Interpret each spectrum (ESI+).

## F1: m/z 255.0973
81.0327	14 C5H5O+ loss of C6H10N2O4
83.0603	4
84.0446	23 C4H6NO+ loss of C7H9NO4
85.0491	4
109.0279	18 C6H5O2+ loss of C5H10N2O3
121.0283	100 C7H5O2+ loss of C4H10N2O3
122.0342	6
126.0559	9 C6H8NO2+ loss of C5H7NO3
130.0502	69 C5H8NO3+ loss of C6H7NO2
131.0517	6
164.1068	3
196.0598	3
-> Level 3: related to the [M+CH3CN+H]+ ion of Madurastatin B2, O=C(NC(CO)C(=O)O)c1ccccc1O, with -C (-12.0000 Da). So [M+CH3CN+H]+ of C9H11NO5. Treat the relationship as a lead only. RT = 0.7 min

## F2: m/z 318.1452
85.0281	2
91.0542	3
93.0688	2
95.0607	3
103.0550	5 C8H7+
110.0713	100 C5H8N3+
111.0732	6
115.0741	3
121.0642	98 C8H9O+ loss of C8H11N3O3
122.0686	6
134.0691	2
146.0599	3
152.0821	51 C7H10N3O+ loss of C9H10O3
153.0842	5
156.0759	65 C6H10N3O2+ loss of C10H10O2
157.0821	5
160.9945	3
180.0763	18 C8H10N3O2+ loss of C8H10O2
198.0873	65 C8H12N3O3+ loss of C8H8O
199.0917	5
201.1232	6
-> Ion C16H20N3O4+, likely [M+H]+ of C16H19N3O4; structure open. RT = 0.9 min

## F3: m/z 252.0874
65.0413	4
74.0231	11 C2H4NO2+ loss of C10H10O3
88.0387	18 C3H6NO2+ loss of C9H8O3
91.0541	100 C7H7+ benzyl/tropylium
92.0584	9
98.9879	4
116.0371	10
134.0442	13 C4H8NO4+ from *NC(CC(=O)O)C(=O)O
164.1172	4
-> C12H13NO5, seen as [M+H]+. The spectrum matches Phenylacetylaspartic acid, c1(CC(=O)NC(CC(=O)O)C(=O)O)ccccc1 (MSI level 2). RT = 2.4 min

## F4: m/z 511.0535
123.0447	4 C7H7O2+
255.0659	100 C15H11O4+
256.0693	16
257.0748	7
335.0229	38 C15H11O7S+ loss of C6H8O6
336.0263	11
337.0323	9
449.1771	3
-> Ion C21H19O13S+, likely [M+H]+ of C21H18O13S; structure open. RT = 2.6 min.
Chance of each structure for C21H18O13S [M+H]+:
- 0.23 Daidzein 7-glucuronide-4'-sulfate, O=C(O)C1OC(Oc2ccc3c(=O)c(-c4ccc(OS(=O)(=O)O)cc4)coc3c2)C(O)C(O)C1O
- 0.06 Daidzein 4'-glucuronide-7-sulfate, O=C(O)C1OC(Oc2ccc(-c3coc4cc(OS(=O)(=O)O)ccc4c3=O)cc2)C(O)C(O)C1O
- 0.71 none of these

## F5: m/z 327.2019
85.0280	6 C4H5O2+
87.0458	6
89.0597	100 C4H9O2+ from *CCOCCO
99.0424	8
133.0861	33 C6H13O3+ from *CCOCCOCCO
136.0743	9
177.1126	16 C8H17O4+ from *CCOCCOCCOCCO
325.1260	11
-> heptaethylene glycol, OCCOCCOCCOCCOCCOCCOCCO; C14H30O8, [M+H]+. No standard was run. Likely class: Organooxygen compounds. RT = 2.6 min.
Chance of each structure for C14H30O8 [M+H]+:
- 0.95 heptaethylene glycol, OCCOCCOCCOCCOCCOCCOCCO
- 0.05 none of these

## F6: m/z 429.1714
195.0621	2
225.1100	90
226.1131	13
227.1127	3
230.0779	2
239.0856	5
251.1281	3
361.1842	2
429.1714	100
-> Unknown. RT = 2.9 min

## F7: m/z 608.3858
87.0423	4
89.0598	35 C4H9O2+
103.0385	7 C4H7O3+
133.0859	48 C6H13O3+
170.0606	100 C11H8NO+
171.0652	21
177.1125	13 C8H17O4+
193.1204	5
221.1339	5
245.0941	9
257.0810	18 C15H13O4+
309.1303	3
309.1881	3
337.1004	4
341.0470	6
365.1592	4
369.1525	8
373.2000	3
487.1588	3
549.1035	9
567.1163	3
591.3554	7
-> Composition C26H58NO14+; not identified further. Likely class: Organooxygen compounds. RT = 3.4 min

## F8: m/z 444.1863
97.0656	3
109.0657	3
127.0748	3
137.0597	81 C8H9O2+
138.0638	10
141.0189	16 C6H5O4+
142.0216	2
159.0287	3
161.0601	4
165.0557	3
175.0765	2
189.0909	13 C12H13O2+
190.0959	3
191.1070	3
205.1182	3
215.1072	15 C14H15O2+
216.1101	2
233.1176	100 C14H17O3+
234.1205	18
251.1265	10
273.0771	3
273.1096	5
-> Ion C20H30NO10+, likely [M+NH4]+ of C20H26O10; structure open. Likely class: Organooxygen compounds. RT = 3.5 min.
Chance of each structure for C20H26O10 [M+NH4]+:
- 0.13 delta-CEHC glucuronide, Cc1cc(OC2OC(C(=O)O)C(O)C(O)C2O)cc2c1OC(C)(CCC(=O)O)CC2
- 0.87 none of these

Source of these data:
Source: Homo sapiens
Acquired on: maXis
Study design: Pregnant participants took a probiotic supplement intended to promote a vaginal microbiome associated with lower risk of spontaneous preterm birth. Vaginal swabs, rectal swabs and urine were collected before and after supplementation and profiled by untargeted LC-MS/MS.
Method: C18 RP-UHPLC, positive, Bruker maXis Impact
Clinical group: pregnant
Material: urine
Treatment: before probiotic supplement
Project: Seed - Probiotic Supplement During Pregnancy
